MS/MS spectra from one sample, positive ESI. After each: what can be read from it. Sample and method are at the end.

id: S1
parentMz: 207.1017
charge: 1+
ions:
- {moz: 109.0647, rel: 7, label: "C7H9O+ (C5H6O2 lost)"}
- {moz: 119.0855, rel: 6, label: "C9H11+ (C3H4O3 lost)"}
- {moz: 133.1012, rel: 7, label: "C10H13+ (C2H2O3 lost)"}
- {moz: 147.0804, rel: 10, label: "C10H11O+ (C2H4O2 lost)"}
- {moz: 147.1168, rel: 6}
- {moz: 161.0961, rel: 14, label: "C11H13O+ (CH2O2 lost)"}
- {moz: 161.1326, rel: 6}
- {moz: 165.0910, rel: 13, label: "C10H13O2+ (C2H2O lost)"}
- {moz: 179.1066, rel: 51, label: "C11H15O2+ (CO lost)"}
- {moz: 189.0546, rel: 16}
- {moz: 189.0910, rel: 18, label: "C12H13O2+ (H2O lost)"}
- {moz: 189.1273, rel: 8}
- {moz: 202.0777, rel: 17}
- {moz: 207.1016, rel: 100, label: "C12H15O3+ precursor"}
-> The ion is C12H15O3+. (p = 1.00). It comes off at 324 s.

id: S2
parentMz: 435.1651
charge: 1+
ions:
- {moz: 202.0777, rel: 79}
- {moz: 203.0848, rel: 16}
- {moz: 325.1434, rel: 9, label: "C20H21O4+"}
- {moz: 329.1379, rel: 10, label: "C19H21O5+"}
- {moz: 371.1490, rel: 13, label: "C21H23O6+ (CH2O2 + H2O lost)"}
- {moz: 371.1845, rel: 10}
- {moz: 375.1444, rel: 10, label: "C20H23O7+ (C2H4O2 lost)"}
- {moz: 389.1599, rel: 15, label: "C21H25O7+ (CH2O2 lost)"}
- {moz: 389.1956, rel: 8}
- {moz: 399.1433, rel: 8, label: "C22H23O7+ (2 H2O lost)"}
- {moz: 399.1806, rel: 11}
- {moz: 417.1547, rel: 29, label: "C22H25O8+ (H2O lost)"}
- {moz: 417.1915, rel: 18}
- {moz: 435.1638, rel: 100, label: "C22H27O9+ precursor"}
-> Ion formula probably C22H27O9+. (p = 0.75). It comes off at 335 s.

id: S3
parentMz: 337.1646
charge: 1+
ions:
- {moz: 202.0777, rel: 55}
- {moz: 203.0840, rel: 12}
- {moz: 217.1227, rel: 12, label: "C14H17O2+"}
- {moz: 231.1378, rel: 11, label: "C15H19O2+"}
- {moz: 245.1172, rel: 11, label: "C15H17O3+ (C3H8O3 lost)"}
- {moz: 249.1467, rel: 14}
- {moz: 273.1484, rel: 19, label: "C17H21O3+ (CH2O2 + H2O lost)"}
- {moz: 277.1412, rel: 12}
- {moz: 291.1213, rel: 12}
- {moz: 291.1567, rel: 15}
- {moz: 301.1428, rel: 14, label: "C18H21O4+ (2 H2O lost)"}
- {moz: 319.1158, rel: 15}
- {moz: 319.1531, rel: 33, label: "C18H23O5+ (H2O lost)"}
- {moz: 337.1633, rel: 100, label: "C18H25O6+ precursor"}
-> Ion C18H25O6+, likely [M+H]+ of C18H24O6; structure open. (p = 0.83). It comes off at 324 s.
Possible structures for C18H24O6 [M+H]+ (probability): Dihydrotetrodecamycin, CC1OC(=O)C2=C1OC1C(O)C3(O)CCCCC3C(C)(C2=O)C1C 20%; CCCC1C2=C(CCC3=C(CC1CC)C(=O)OC3O)C(O)OC2=O 4%; not listed 76%

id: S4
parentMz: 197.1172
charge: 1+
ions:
- {moz: 93.0698, rel: 24, label: "C7H9+"}
- {moz: 107.0855, rel: 28, label: "C8H11+ (C3H6O3 lost)"}
- {moz: 123.0804, rel: 10}
- {moz: 133.1012, rel: 15, label: "C10H13+ (CH2O2 + H2O lost)"}
- {moz: 135.1168, rel: 76, label: "C10H15+ (CH2O3 lost)"}
- {moz: 137.0598, rel: 20, label: "C8H9O2+ (C3H8O lost)"}
- {moz: 137.0961, rel: 24, label: "C9H13O+ (C2H4O2 lost)"}
- {moz: 139.0754, rel: 15}
- {moz: 151.1116, rel: 12, label: "C10H15O+ (CH2O2 lost)"}
- {moz: 161.0960, rel: 12, label: "C11H13O+ (2 H2O lost)"}
- {moz: 169.1012, rel: 9}
- {moz: 179.0704, rel: 9}
- {moz: 179.1066, rel: 70, label: "C11H15O2+ (H2O lost)"}
- {moz: 197.1174, rel: 100, label: "C11H17O3+ precursor"}
-> [M+H]+ of C11H16O3. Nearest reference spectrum Loliolide, CC1(C)CC(O)CC2(C)OC(=O)C=C12; the fit is partial, so an isomer is as likely. Belongs to Organoheterocyclic compounds > Benzofurans. It comes off at 317 s.

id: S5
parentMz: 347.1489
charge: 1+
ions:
- {moz: 202.0777, rel: 56}
- {moz: 203.0838, rel: 10}
- {moz: 213.1275, rel: 11, label: "C15H17O+"}
- {moz: 241.1223, rel: 12, label: "C16H17O2+"}
- {moz: 255.1018, rel: 9, label: "C16H15O3+ (C3H8O3 lost)"}
- {moz: 255.1387, rel: 11, label: "C17H19O2+ (C2H4O4 lost)"}
- {moz: 259.1332, rel: 10, label: "C16H19O3+ (C3H4O3 lost)"}
- {moz: 273.1482, rel: 10, label: "C17H21O3+ (C2H2O3 lost)"}
- {moz: 283.1333, rel: 16, label: "C18H19O3+ (CH2O2 + H2O lost)"}
- {moz: 287.1276, rel: 11, label: "C17H19O4+ (C2H4O2 lost)"}
- {moz: 301.1432, rel: 30, label: "C18H21O4+ (CH2O2 lost)"}
- {moz: 329.1377, rel: 27, label: "C19H21O5+ (H2O lost)"}
- {moz: 329.1743, rel: 24}
- {moz: 347.1488, rel: 100, label: "C19H23O6+ precursor"}
-> The ion is C19H23O6+. (p = 1.00). It comes off at 322 s.

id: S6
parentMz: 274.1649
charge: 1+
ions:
- {moz: 111.0441, rel: 5, label: "C6H7O2+"}
- {moz: 133.1014, rel: 3}
- {moz: 151.1121, rel: 3}
- {moz: 161.0964, rel: 10, label: "C11H13O+"}
- {moz: 179.1067, rel: 56, label: "C11H15O2+ (C2H9NO3 lost)"}
- {moz: 189.0911, rel: 19, label: "C12H13O2+ (CH11NO3 lost)"}
- {moz: 197.1171, rel: 10, label: "C11H17O3+ (C2H7NO2 lost)"}
- {moz: 202.0777, rel: 34}
- {moz: 203.0842, rel: 7}
- {moz: 207.1016, rel: 47, label: "C12H15O3+ (CH9NO2 lost)"}
- {moz: 225.1122, rel: 100, label: "C12H17O4+ (CH7NO lost)"}
- {moz: 239.1284, rel: 3}
- {moz: 256.1694, rel: 2}
- {moz: 257.1384, rel: 7, label: "C13H21O5+ (NH3 lost)"}
-> The ion is C13H24NO5+. (p = 1.00). It comes off at 335 s.

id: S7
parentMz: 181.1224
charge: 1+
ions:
- {moz: 57.0335, rel: 14, label: "C3H5O+"}
- {moz: 79.0542, rel: 3, label: "C6H7+"}
- {moz: 93.0698, rel: 5, label: "C7H9+ (C4H8O2 lost)"}
- {moz: 107.0855, rel: 16, label: "C8H11+ (C3H6O2 lost)"}
- {moz: 109.0648, rel: 18, label: "C7H9O+ (C4H8O lost)"}
- {moz: 121.0648, rel: 4, label: "C8H9O+ (C3H8O lost)"}
- {moz: 121.1012, rel: 20}
- {moz: 123.0804, rel: 8}
- {moz: 135.0805, rel: 4, label: "C9H11O+ (C2H6O lost)"}
- {moz: 135.1168, rel: 9, label: "C10H15+ (CH2O2 lost)"}
- {moz: 139.1118, rel: 3, label: "C9H15O+ (C2H2O lost)"}
- {moz: 145.1012, rel: 7, label: "C11H13+ (2 H2O lost)"}
- {moz: 163.1118, rel: 29, label: "C11H15O+ (H2O lost)"}
- {moz: 181.1224, rel: 100, label: "C11H17O2+ precursor"}
-> The ion is C11H17O2+. (p = 1.00). It comes off at 337 s.

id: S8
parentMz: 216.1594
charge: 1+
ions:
- {moz: 109.0648, rel: 11, label: "C7H9O+"}
- {moz: 121.1012, rel: 11}
- {moz: 123.0803, rel: 7}
- {moz: 135.1168, rel: 13, label: "C10H15+ (CH7NO3 lost)"}
- {moz: 152.1434, rel: 3}
- {moz: 153.1272, rel: 12, label: "C10H17O+ (CH5NO2 lost)"}
- {moz: 163.1117, rel: 16, label: "C11H15O+ (2 H2O + NH3 lost)"}
- {moz: 170.1538, rel: 7, label: "C10H20NO+ (CH2O2 lost)"}
- {moz: 181.1223, rel: 100, label: "C11H17O2+ (H2O + NH3 lost)"}
- {moz: 198.1488, rel: 34, label: "C11H20NO2+ (H2O lost)"}
- {moz: 199.1329, rel: 24, label: "C11H19O3+ (NH3 lost)"}
- {moz: 202.0777, rel: 59}
- {moz: 203.0823, rel: 11}
- {moz: 216.1608, rel: 3, label: "C11H22NO3+ precursor"}
-> The ion is C11H22NO3+. Another ion of the same compound would help confirm this. (p = 0.92). It comes off at 318 s.

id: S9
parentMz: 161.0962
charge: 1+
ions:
- {moz: 91.0542, rel: 4, label: "C7H7+ (C4H6O lost)"}
- {moz: 93.0698, rel: 2, label: "C7H9+ (C4H4O lost)"}
- {moz: 105.0698, rel: 16, label: "C8H9+ (C3H4O lost)"}
- {moz: 111.0441, rel: 3}
- {moz: 115.0543, rel: 2, label: "C9H7+ (C2H6O lost)"}
- {moz: 115.0755, rel: 4}
- {moz: 117.0698, rel: 4, label: "C9H9+ (C2H4O lost)"}
- {moz: 119.0855, rel: 15, label: "C9H11+ (C2H2O lost)"}
- {moz: 129.0547, rel: 2}
- {moz: 133.0648, rel: 8, label: "C9H9O+ (C2H4 lost)"}
- {moz: 133.1012, rel: 19, label: "C10H13+ (CO lost)"}
- {moz: 143.0702, rel: 3}
- {moz: 143.0855, rel: 4, label: "C11H11+ (H2O lost)"}
- {moz: 161.0961, rel: 100, label: "C11H13O+ precursor"}
-> The ion is C11H13O+. (p = 0.99). It comes off at 332 s.

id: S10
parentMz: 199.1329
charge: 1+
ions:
- {moz: 71.0491, rel: 6, label: "C4H7O+"}
- {moz: 74.0964, rel: 9}
- {moz: 93.0699, rel: 9, label: "C7H9+"}
- {moz: 97.0648, rel: 22, label: "C6H9O+"}
- {moz: 105.0698, rel: 10, label: "C8H9+ (C3H10O3 lost)"}
- {moz: 119.0855, rel: 42, label: "C9H11+ (C2H8O3 lost)"}
- {moz: 121.1012, rel: 100}
- {moz: 123.0804, rel: 29}
- {moz: 135.1169, rel: 16, label: "C10H15+ (CH2O2 + H2O lost)"}
- {moz: 139.1118, rel: 25, label: "C9H15O+ (C2H4O2 lost)"}
- {moz: 145.1012, rel: 29, label: "C11H13+ (3 H2O lost)"}
- {moz: 163.1118, rel: 58, label: "C11H15O+ (2 H2O lost)"}
- {moz: 181.1224, rel: 80, label: "C11H17O2+ (H2O lost)"}
- {moz: 199.1330, rel: 17, label: "C11H19O3+ precursor"}
-> Ion C11H19O3+, likely [M+H]+ of C11H18O3; structure open. (p = 0.89). It comes off at 334 s.

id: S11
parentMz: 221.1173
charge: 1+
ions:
- {moz: 85.0284, rel: 13, label: "C4H5O2+"}
- {moz: 95.0855, rel: 7, label: "C7H11+"}
- {moz: 121.0648, rel: 17, label: "C8H9O+"}
- {moz: 133.1011, rel: 8, label: "C10H13+ (C3H4O3 lost)"}
- {moz: 135.0805, rel: 6, label: "C9H11O+ (C4H6O2 lost)"}
- {moz: 137.0961, rel: 38, label: "C9H13O+ (C4H4O2 lost)"}
- {moz: 161.0961, rel: 21, label: "C11H13O+ (C2H4O2 lost)"}
- {moz: 163.0754, rel: 20, label: "C10H11O2+ (C3H6O lost)"}
- {moz: 175.1118, rel: 12, label: "C12H15O+ (CH2O2 lost)"}
- {moz: 179.1067, rel: 22, label: "C11H15O2+ (C2H2O lost)"}
- {moz: 193.1224, rel: 6, label: "C12H17O2+ (CO lost)"}
- {moz: 202.0777, rel: 17}
- {moz: 203.1066, rel: 20, label: "C13H15O2+ (H2O lost)"}
- {moz: 221.1171, rel: 100, label: "C13H17O3+ precursor"}
-> The ion is C13H17O3+. (p = 1.00). It comes off at 342 s.

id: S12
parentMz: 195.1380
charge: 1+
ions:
- {moz: 95.0490, rel: 48, label: "C6H7O+"}
- {moz: 95.0855, rel: 39, label: "C7H11+"}
- {moz: 107.0855, rel: 48, label: "C8H11+ (C4H8O2 lost)"}
- {moz: 119.0856, rel: 34, label: "C9H11+ (C3H8O2 lost)"}
- {moz: 121.0647, rel: 39, label: "C8H9O+ (C4H10O lost)"}
- {moz: 135.0805, rel: 88, label: "C9H11O+ (C3H8O lost)"}
- {moz: 135.1168, rel: 100, label: "C10H15+ (C2H4O2 lost)"}
- {moz: 137.0961, rel: 42, label: "C9H13O+ (C3H6O lost)"}
- {moz: 138.0662, rel: 47}
- {moz: 149.0961, rel: 71, label: "C10H13O+ (C2H6O lost)"}
- {moz: 153.0911, rel: 34, label: "C9H13O2+ (C3H6 lost)"}
- {moz: 177.0911, rel: 50}
- {moz: 177.1274, rel: 54, label: "C12H17O+ (H2O lost)"}
- {moz: 195.1381, rel: 96, label: "C12H19O2+ precursor"}
-> The ion is C12H19O2+. (p = 1.00). It comes off at 318 s.

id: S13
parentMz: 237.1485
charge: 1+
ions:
- {moz: 121.0648, rel: 2, label: "C8H9O+"}
- {moz: 135.0805, rel: 3, label: "C9H11O+"}
- {moz: 137.0598, rel: 3, label: "C8H9O2+"}
- {moz: 139.0755, rel: 2, label: "C8H11O2+ (C6H10O lost)"}
- {moz: 149.0961, rel: 2, label: "C10H13O+ (C4H8O2 lost)"}
- {moz: 159.1169, rel: 15, label: "C12H15+ (C2H6O3 lost)"}
- {moz: 161.0960, rel: 2, label: "C11H13O+ (C3H8O2 lost)"}
- {moz: 163.0755, rel: 4, label: "C10H11O2+ (C4H10O lost)"}
- {moz: 177.1275, rel: 6, label: "C12H17O+ (C2H4O2 lost)"}
- {moz: 181.0859, rel: 10, label: "C10H13O3+ (C4H8 lost)"}
- {moz: 191.1066, rel: 2, label: "C12H15O2+ (C2H6O lost)"}
- {moz: 202.0777, rel: 5}
- {moz: 219.1380, rel: 9, label: "C14H19O2+ (H2O lost)"}
- {moz: 237.1486, rel: 100, label: "C14H21O3+ precursor"}
-> The ion is C14H21O3+. (p = 1.00). It comes off at 336 s.

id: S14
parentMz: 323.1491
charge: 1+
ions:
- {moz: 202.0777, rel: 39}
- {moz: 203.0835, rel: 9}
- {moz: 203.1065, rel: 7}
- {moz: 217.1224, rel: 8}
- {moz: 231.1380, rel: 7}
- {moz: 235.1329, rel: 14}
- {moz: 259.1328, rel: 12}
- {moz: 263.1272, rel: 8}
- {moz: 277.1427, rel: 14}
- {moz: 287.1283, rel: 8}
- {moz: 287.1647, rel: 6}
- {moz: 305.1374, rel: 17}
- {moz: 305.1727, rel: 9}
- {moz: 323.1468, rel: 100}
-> Not annotated. It comes off at 341 s.

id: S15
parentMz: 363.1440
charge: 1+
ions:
- {moz: 202.0777, rel: 46}
- {moz: 257.1176, rel: 11, label: "C16H17O3+"}
- {moz: 257.1535, rel: 9, label: "C17H21O2+"}
- {moz: 271.1328, rel: 14, label: "C17H19O3+ (C2H4O4 lost)"}
- {moz: 285.1120, rel: 11, label: "C17H17O4+ (C2H6O3 lost)"}
- {moz: 299.1278, rel: 17, label: "C18H19O4+ (CH2O2 + H2O lost)"}
- {moz: 299.1637, rel: 15}
- {moz: 303.1219, rel: 10, label: "C17H19O5+ (C2H4O2 lost)"}
- {moz: 317.1379, rel: 23, label: "C18H21O5+ (CH2O2 lost)"}
- {moz: 317.1744, rel: 15}
- {moz: 327.1590, rel: 10}
- {moz: 345.1336, rel: 29, label: "C19H21O6+ (H2O lost)"}
- {moz: 345.1700, rel: 26}
- {moz: 363.1432, rel: 100, label: "C19H23O7+ precursor"}
-> The ion is C19H23O7+. (p = 1.00). It comes off at 324 s.

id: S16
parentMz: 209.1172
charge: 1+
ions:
- {moz: 107.0855, rel: 14, label: "C8H11+"}
- {moz: 111.0441, rel: 100, label: "C6H7O2+ (C6H10O lost)"}
- {moz: 121.1012, rel: 33}
- {moz: 135.0806, rel: 17, label: "C9H11O+ (C3H6O2 lost)"}
- {moz: 135.1169, rel: 11, label: "C10H15+ (C2H2O3 lost)"}
- {moz: 145.1012, rel: 15, label: "C11H13+ (CH2O2 + H2O lost)"}
- {moz: 149.0599, rel: 13, label: "C9H9O2+ (C3H8O lost)"}
- {moz: 149.0961, rel: 47, label: "C10H13O+ (C2H4O2 lost)"}
- {moz: 163.1119, rel: 37, label: "C11H15O+ (CH2O2 lost)"}
- {moz: 167.1066, rel: 19, label: "C10H15O2+ (C2H2O lost)"}
- {moz: 191.1068, rel: 39, label: "C12H15O2+ (H2O lost)"}
- {moz: 191.1431, rel: 15}
- {moz: 202.0777, rel: 45}
- {moz: 209.1174, rel: 89, label: "C12H17O3+ precursor"}
-> The ion is C12H17O3+. (p = 1.00). It comes off at 331 s.

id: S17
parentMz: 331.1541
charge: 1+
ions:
- {moz: 202.0777, rel: 52}
- {moz: 225.1275, rel: 10, label: "C16H17O+"}
- {moz: 239.1432, rel: 9, label: "C17H19O+ (C2H4O4 lost)"}
- {moz: 257.1169, rel: 9, label: "C16H17O3+ (C3H6O2 lost)"}
- {moz: 257.1534, rel: 10, label: "C17H21O2+ (C2H2O3 lost)"}
- {moz: 267.1376, rel: 13, label: "C18H19O2+ (CH2O2 + H2O lost)"}
- {moz: 271.1330, rel: 11, label: "C17H19O3+ (C2H4O2 lost)"}
- {moz: 285.1121, rel: 10, label: "C17H17O4+ (C2H6O lost)"}
- {moz: 285.1486, rel: 27, label: "C18H21O3+ (CH2O2 lost)"}
- {moz: 303.1577, rel: 11}
- {moz: 313.1064, rel: 14}
- {moz: 313.1422, rel: 23}
- {moz: 313.1782, rel: 9}
- {moz: 331.1538, rel: 100, label: "C19H23O5+ precursor"}
-> The ion is C19H23O5+. (p = 1.00). It comes off at 332 s.

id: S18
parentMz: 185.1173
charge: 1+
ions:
- {moz: 69.0698, rel: 8, label: "C5H9+"}
- {moz: 71.0491, rel: 98, label: "C4H7O+"}
- {moz: 79.0542, rel: 31, label: "C6H7+"}
- {moz: 93.0699, rel: 11, label: "C7H9+ (C3H8O3 lost)"}
- {moz: 97.0648, rel: 25, label: "C6H9O+ (C4H8O2 lost)"}
- {moz: 111.0440, rel: 13, label: "C6H7O2+ (C4H10O lost)"}
- {moz: 121.1012, rel: 53}
- {moz: 125.0597, rel: 18, label: "C7H9O2+ (C3H8O lost)"}
- {moz: 139.1118, rel: 51, label: "C9H15O+ (CH2O2 lost)"}
- {moz: 149.0961, rel: 16, label: "C10H13O+ (2 H2O lost)"}
- {moz: 157.0649, rel: 8}
- {moz: 157.1013, rel: 15}
- {moz: 167.1067, rel: 100, label: "C10H15O2+ (H2O lost)"}
- {moz: 185.1171, rel: 40, label: "C10H17O3+ precursor"}
-> The ion is C10H17O3+. (p = 0.99). It comes off at 316 s.

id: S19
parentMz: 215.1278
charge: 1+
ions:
- {moz: 97.0648, rel: 8, label: "C6H9O+"}
- {moz: 101.0960, rel: 6, label: "C6H13O+"}
- {moz: 109.1011, rel: 13, label: "C8H13+"}
- {moz: 129.0910, rel: 35, label: "C7H13O2+ (C4H6O2 lost)"}
- {moz: 133.1012, rel: 47, label: "C10H13+ (CH6O4 lost)"}
- {moz: 151.1117, rel: 34, label: "C10H15O+ (CH2O2 + H2O lost)"}
- {moz: 155.1067, rel: 17, label: "C9H15O2+ (C2H4O2 lost)"}
- {moz: 161.0962, rel: 11, label: "C11H13O+ (3 H2O lost)"}
- {moz: 165.0910, rel: 10, label: "C10H13O2+ (CH6O2 lost)"}
- {moz: 179.1066, rel: 7, label: "C11H15O2+ (2 H2O lost)"}
- {moz: 183.1016, rel: 13, label: "C10H15O3+ (CH4O lost)"}
- {moz: 197.1172, rel: 10, label: "C11H17O3+ (H2O lost)"}
- {moz: 202.0777, rel: 9}
- {moz: 215.1278, rel: 100, label: "C11H19O4+ precursor"}
-> Ion C11H19O4+, likely [M+H]+ of C11H18O4; structure open. (p = 0.95). It comes off at 329 s.

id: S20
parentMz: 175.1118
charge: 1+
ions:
- {moz: 91.0542, rel: 3, label: "C7H7+ (C5H8O lost)"}
- {moz: 105.0698, rel: 8, label: "C8H9+ (C4H6O lost)"}
- {moz: 111.0442, rel: 2}
- {moz: 119.0855, rel: 10, label: "C9H11+ (C3H4O lost)"}
- {moz: 121.1011, rel: 4}
- {moz: 129.0698, rel: 2, label: "C10H9+ (C2H6O lost)"}
- {moz: 131.0856, rel: 2, label: "C10H11+ (C2H4O lost)"}
- {moz: 133.0648, rel: 2, label: "C9H9O+ (C3H6 lost)"}
- {moz: 133.1012, rel: 5, label: "C10H13+ (C2H2O lost)"}
- {moz: 147.0805, rel: 7, label: "C10H11O+ (C2H4 lost)"}
- {moz: 147.1168, rel: 33, label: "C11H15+ (CO lost)"}
- {moz: 157.1013, rel: 4, label: "C12H13+ (H2O lost)"}
- {moz: 160.0884, rel: 2}
- {moz: 175.1118, rel: 100, label: "C12H15O+ precursor"}
-> The ion is C12H15O+. (p = 1.00). It comes off at 328 s.

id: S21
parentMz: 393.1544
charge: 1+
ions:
- {moz: 202.0777, rel: 68}
- {moz: 203.0850, rel: 12}
- {moz: 283.1325, rel: 11, label: "C18H19O3+"}
- {moz: 287.1273, rel: 10, label: "C17H19O4+"}
- {moz: 301.1429, rel: 12, label: "C18H21O4+ (C2H4O4 lost)"}
- {moz: 315.1227, rel: 12, label: "C18H19O5+ (C2H6O3 lost)"}
- {moz: 329.1378, rel: 14, label: "C19H21O5+ (CH2O2 + H2O lost)"}
- {moz: 329.1744, rel: 11}
- {moz: 333.1323, rel: 10, label: "C18H21O6+ (C2H4O2 lost)"}
- {moz: 347.1477, rel: 20}
- {moz: 357.1696, rel: 10}
- {moz: 375.1438, rel: 33, label: "C20H23O7+ (H2O lost)"}
- {moz: 375.1804, rel: 17}
- {moz: 393.1538, rel: 100, label: "C20H25O8+ precursor"}
-> Ion C20H25O8+, likely [M+H]+ of C20H24O8; structure open. (p = 0.83). It comes off at 333 s.

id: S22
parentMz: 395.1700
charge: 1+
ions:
- {moz: 202.0777, rel: 100}
- {moz: 203.0837, rel: 19}
- {moz: 229.1223, rel: 10, label: "C15H17O2+"}
- {moz: 285.1481, rel: 12, label: "C18H21O3+"}
- {moz: 299.1281, rel: 10, label: "C18H19O4+ (C2H8O4 lost)"}
- {moz: 313.1441, rel: 11, label: "C19H21O4+ (CH6O4 lost)"}
- {moz: 317.1385, rel: 13, label: "C18H21O5+ (C2H6O3 lost)"}
- {moz: 331.1539, rel: 23, label: "C19H23O5+ (CH2O2 + H2O lost)"}
- {moz: 335.1470, rel: 12}
- {moz: 349.1633, rel: 18}
- {moz: 359.1483, rel: 19, label: "C20H23O6+ (2 H2O lost)"}
- {moz: 363.1443, rel: 11, label: "C19H23O7+ (CH4O lost)"}
- {moz: 377.1598, rel: 36, label: "C20H25O7+ (H2O lost)"}
- {moz: 395.1693, rel: 85, label: "C20H27O8+ precursor"}
-> Ion C20H27O8+, likely [M+H]+ of C20H26O8; structure open. (p = 0.87). It comes off at 339 s.

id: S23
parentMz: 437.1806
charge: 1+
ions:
- {moz: 202.0777, rel: 100}
- {moz: 203.0822, rel: 17}
- {moz: 313.1430, rel: 12, label: "C19H21O4+"}
- {moz: 345.1337, rel: 10, label: "C19H21O6+ (C3H8O3 lost)"}
- {moz: 355.1541, rel: 14, label: "C21H23O5+ (CH6O4 lost)"}
- {moz: 373.1643, rel: 22, label: "C21H25O6+ (CH2O2 + H2O lost)"}
- {moz: 377.1595, rel: 11, label: "C20H25O7+ (C2H4O2 lost)"}
- {moz: 391.1395, rel: 12, label: "C20H23O8+ (C2H6O lost)"}
- {moz: 391.1754, rel: 16, label: "C21H27O7+ (CH2O2 lost)"}
- {moz: 401.1216, rel: 10}
- {moz: 401.1599, rel: 22, label: "C22H25O7+ (2 H2O lost)"}
- {moz: 419.1332, rel: 18}
- {moz: 419.1707, rel: 37, label: "C22H27O8+ (H2O lost)"}
- {moz: 437.1796, rel: 90, label: "C22H29O9+ precursor"}
-> The ion is C22H29O9+. (p = 0.99). It comes off at 325 s.

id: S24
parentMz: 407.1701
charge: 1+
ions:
- {moz: 202.0777, rel: 73}
- {moz: 203.0845, rel: 12}
- {moz: 301.1434, rel: 9, label: "C18H21O4+"}
- {moz: 315.1592, rel: 9, label: "C19H23O4+ (C2H4O4 lost)"}
- {moz: 325.1428, rel: 11, label: "C20H21O4+ (CH6O4 lost)"}
- {moz: 329.1374, rel: 12, label: "C19H21O5+ (C2H6O3 lost)"}
- {moz: 343.1537, rel: 19, label: "C20H23O5+ (CH2O2 + H2O lost)"}
- {moz: 347.1496, rel: 9, label: "C19H23O6+ (C2H4O2 lost)"}
- {moz: 361.1643, rel: 19, label: "C20H25O6+ (CH2O2 lost)"}
- {moz: 371.1491, rel: 15, label: "C21H23O6+ (2 H2O lost)"}
- {moz: 389.1228, rel: 10}
- {moz: 389.1598, rel: 31, label: "C21H25O7+ (H2O lost)"}
- {moz: 389.1958, rel: 12}
- {moz: 407.1691, rel: 100, label: "C21H27O8+ precursor"}
-> Ion C21H27O8+, likely [M+H]+ of C21H26O8; structure open. (p = 0.81). It comes off at 333 s.

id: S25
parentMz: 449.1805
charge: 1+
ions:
- {moz: 202.0777, rel: 82}
- {moz: 203.0862, rel: 13}
- {moz: 227.1072, rel: 7, label: "C15H15O2+"}
- {moz: 297.1485, rel: 8, label: "C19H21O3+"}
- {moz: 371.1495, rel: 11, label: "C21H23O6+ (C2H6O3 lost)"}
- {moz: 385.1650, rel: 16, label: "C22H25O6+ (CH2O2 + H2O lost)"}
- {moz: 389.1596, rel: 10, label: "C21H25O7+ (C2H4O2 lost)"}
- {moz: 403.1393, rel: 9, label: "C21H23O8+ (C2H6O lost)"}
- {moz: 403.1755, rel: 9, label: "C22H27O7+ (CH2O2 lost)"}
- {moz: 413.1602, rel: 15, label: "C23H25O7+ (2 H2O lost)"}
- {moz: 413.1962, rel: 9}
- {moz: 431.1701, rel: 23, label: "C23H27O8+ (H2O lost)"}
- {moz: 431.2072, rel: 17}
- {moz: 449.1805, rel: 100, label: "C23H29O9+ precursor"}
-> The ion is C23H29O9+. (p = 0.97). It comes off at 341 s.

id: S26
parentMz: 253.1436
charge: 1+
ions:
- {moz: 123.0804, rel: 12}
- {moz: 151.0752, rel: 12, label: "C9H11O2+"}
- {moz: 165.0910, rel: 9, label: "C10H13O2+ (C4H8O2 lost)"}
- {moz: 175.1118, rel: 13, label: "C12H15O+ (C2H6O3 lost)"}
- {moz: 189.1276, rel: 18, label: "C13H17O+ (CH2O2 + H2O lost)"}
- {moz: 193.0859, rel: 16, label: "C11H13O3+ (C3H8O lost)"}
- {moz: 193.1223, rel: 20, label: "C12H17O2+ (C2H4O2 lost)"}
- {moz: 202.0777, rel: 60}
- {moz: 203.0844, rel: 11}
- {moz: 207.1378, rel: 48, label: "C13H19O2+ (CH2O2 lost)"}
- {moz: 217.1224, rel: 27, label: "C14H17O2+ (2 H2O lost)"}
- {moz: 221.0800, rel: 9}
- {moz: 235.1326, rel: 79, label: "C14H19O3+ (H2O lost)"}
- {moz: 253.1425, rel: 100, label: "C14H21O4+ precursor"}
-> The ion is C14H21O4+. (p = 1.00). It comes off at 330 s.

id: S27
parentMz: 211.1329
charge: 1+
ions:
- {moz: 57.0335, rel: 6, label: "C3H5O+"}
- {moz: 107.0855, rel: 10, label: "C8H11+"}
- {moz: 109.0648, rel: 6, label: "C7H9O+"}
- {moz: 111.0804, rel: 10, label: "C7H11O+"}
- {moz: 133.1012, rel: 7, label: "C10H13+ (C2H6O3 lost)"}
- {moz: 147.1168, rel: 17, label: "C11H15+ (CH2O2 + H2O lost)"}
- {moz: 151.0753, rel: 6, label: "C9H11O2+ (C3H8O lost)"}
- {moz: 151.1118, rel: 10, label: "C10H15O+ (C2H4O2 lost)"}
- {moz: 165.1274, rel: 23, label: "C11H17O+ (CH2O2 lost)"}
- {moz: 175.1118, rel: 6, label: "C12H15O+ (2 H2O lost)"}
- {moz: 183.1380, rel: 43, label: "C11H19O2+ (CO lost)"}
- {moz: 193.1223, rel: 16, label: "C12H17O2+ (H2O lost)"}
- {moz: 202.0777, rel: 13}
- {moz: 211.1328, rel: 100, label: "C12H19O3+ precursor"}
-> The ion is C12H19O3+. (p = 1.00). It comes off at 323 s.

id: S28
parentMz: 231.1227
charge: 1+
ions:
- {moz: 93.0698, rel: 13, label: "C7H9+"}
- {moz: 111.0804, rel: 8, label: "C7H11O+"}
- {moz: 121.0648, rel: 8, label: "C8H9O+"}
- {moz: 139.0754, rel: 94, label: "C8H11O2+ (C3H8O3 lost)"}
- {moz: 153.0910, rel: 6, label: "C9H13O2+ (C2H6O3 lost)"}
- {moz: 157.1010, rel: 3}
- {moz: 167.0703, rel: 100, label: "C9H11O3+ (C2H8O2 lost)"}
- {moz: 171.1016, rel: 8, label: "C9H15O3+ (C2H4O2 lost)"}
- {moz: 171.1164, rel: 4}
- {moz: 185.0808, rel: 4, label: "C9H13O4+ (C2H6O lost)"}
- {moz: 185.1326, rel: 4}
- {moz: 199.0965, rel: 17, label: "C10H15O4+ (CH4O lost)"}
- {moz: 202.0777, rel: 11}
- {moz: 213.1273, rel: 2}
-> Ion C11H19O5+, likely [M+H]+ of C11H18O5; structure open. (p = 0.93). It comes off at 345 s.

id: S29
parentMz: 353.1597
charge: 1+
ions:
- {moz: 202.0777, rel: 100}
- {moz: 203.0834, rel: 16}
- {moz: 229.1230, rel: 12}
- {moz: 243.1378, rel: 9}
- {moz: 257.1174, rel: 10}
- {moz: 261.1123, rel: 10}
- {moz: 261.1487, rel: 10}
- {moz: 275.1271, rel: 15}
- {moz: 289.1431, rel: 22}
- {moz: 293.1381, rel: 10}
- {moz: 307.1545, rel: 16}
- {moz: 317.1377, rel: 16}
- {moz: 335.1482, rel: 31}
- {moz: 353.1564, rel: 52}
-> Unassigned. It comes off at 328 s.

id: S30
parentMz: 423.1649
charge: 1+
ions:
- {moz: 202.0777, rel: 79}
- {moz: 203.0853, rel: 16}
- {moz: 299.1278, rel: 11, label: "C18H19O4+"}
- {moz: 313.1437, rel: 10, label: "C19H21O4+"}
- {moz: 327.1227, rel: 10, label: "C19H19O5+ (C2H8O4 lost)"}
- {moz: 331.1538, rel: 10, label: "C19H23O5+ (C2H4O4 lost)"}
- {moz: 341.1382, rel: 10, label: "C20H21O5+ (CH6O4 lost)"}
- {moz: 359.1492, rel: 16, label: "C20H23O6+ (CH2O2 + H2O lost)"}
- {moz: 377.1603, rel: 14, label: "C20H25O7+ (CH2O2 lost)"}
- {moz: 387.1449, rel: 9, label: "C21H23O7+ (2 H2O lost)"}
- {moz: 387.1801, rel: 10}
- {moz: 405.1559, rel: 23}
- {moz: 405.1935, rel: 13}
- {moz: 423.1639, rel: 100, label: "C21H27O9+ precursor"}
-> Ion C21H27O9+, likely [M+H]+ of C21H26O9; structure open. (p = 0.72). It comes off at 331 s.

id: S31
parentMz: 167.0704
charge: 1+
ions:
- {moz: 55.0178, rel: 15, label: "C3H3O+"}
- {moz: 79.0542, rel: 5, label: "C6H7+ (C3H4O3 lost)"}
- {moz: 83.0855, rel: 7, label: "C6H11+ (C3O3 lost)"}
- {moz: 93.0699, rel: 15, label: "C7H9+ (C2H2O3 lost)"}
- {moz: 97.0648, rel: 6, label: "C6H9O+ (C3H2O2 lost)"}
- {moz: 107.0855, rel: 9}
- {moz: 111.0441, rel: 6, label: "C6H7O2+ (C3H4O lost)"}
- {moz: 111.0804, rel: 23, label: "C7H11O+ (C2O2 lost)"}
- {moz: 121.0648, rel: 10, label: "C8H9O+ (CH2O2 lost)"}
- {moz: 121.1012, rel: 13}
- {moz: 139.0754, rel: 100, label: "C8H11O2+ (CO lost)"}
- {moz: 139.1118, rel: 17}
- {moz: 149.0961, rel: 10}
- {moz: 167.0703, rel: 63, label: "C9H11O3+ precursor"}
-> The ion is C9H11O3+. (p = 1.00) Co-elutes with S28, which gives this ion as a fragment: possibly formed in the source. It comes off at 345 s.

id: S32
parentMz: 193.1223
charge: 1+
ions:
- {moz: 79.0542, rel: 10, label: "C6H7+"}
- {moz: 105.0698, rel: 11, label: "C8H9+ (C4H8O2 lost)"}
- {moz: 107.0855, rel: 8, label: "C8H11+ (C4H6O2 lost)"}
- {moz: 119.0855, rel: 14, label: "C9H11+ (C3H6O2 lost)"}
- {moz: 133.1012, rel: 33, label: "C10H13+ (C2H4O2 lost)"}
- {moz: 135.0804, rel: 13, label: "C9H11O+ (C3H6O lost)"}
- {moz: 147.0806, rel: 14, label: "C10H11O+ (C2H6O lost)"}
- {moz: 147.1168, rel: 29, label: "C11H15+ (CH2O2 lost)"}
- {moz: 151.0753, rel: 11, label: "C9H11O2+ (C3H6 lost)"}
- {moz: 151.1117, rel: 16, label: "C10H15O+ (C2H2O lost)"}
- {moz: 165.1274, rel: 10, label: "C11H17O+ (CO lost)"}
- {moz: 175.0754, rel: 10}
- {moz: 175.1117, rel: 29, label: "C12H15O+ (H2O lost)"}
- {moz: 193.1223, rel: 100, label: "C12H17O2+ precursor"}
-> The ion is C12H17O2+. (p = 1.00). It comes off at 335 s.

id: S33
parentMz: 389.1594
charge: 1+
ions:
- {moz: 202.0777, rel: 78}
- {moz: 203.0844, rel: 15}
- {moz: 255.1380, rel: 7, label: "C17H19O2+"}
- {moz: 283.1334, rel: 8, label: "C18H19O3+"}
- {moz: 297.1489, rel: 13, label: "C19H21O3+ (C2H4O4 lost)"}
- {moz: 325.1430, rel: 20, label: "C20H21O4+ (CH2O2 + H2O lost)"}
- {moz: 329.1377, rel: 14, label: "C19H21O5+ (C2H4O2 lost)"}
- {moz: 343.1180, rel: 8, label: "C19H19O6+ (C2H6O lost)"}
- {moz: 343.1533, rel: 19, label: "C20H23O5+ (CH2O2 lost)"}
- {moz: 353.1369, rel: 10}
- {moz: 371.1143, rel: 10}
- {moz: 371.1504, rel: 26}
- {moz: 371.1860, rel: 16}
- {moz: 389.1594, rel: 100, label: "C21H25O7+ precursor"}
-> The ion is C21H25O7+. (p = 0.99). It comes off at 316 s.

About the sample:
Listed for the study as a whole: Synechococcus, environmental samples
Mass spectrometer: Orbitrap Exploris 480
Material: DOM extract with high algal extract (45 ug)
Method: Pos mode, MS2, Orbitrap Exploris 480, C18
Study: DOM Interlab Ring Trial LCMS - Lab 26
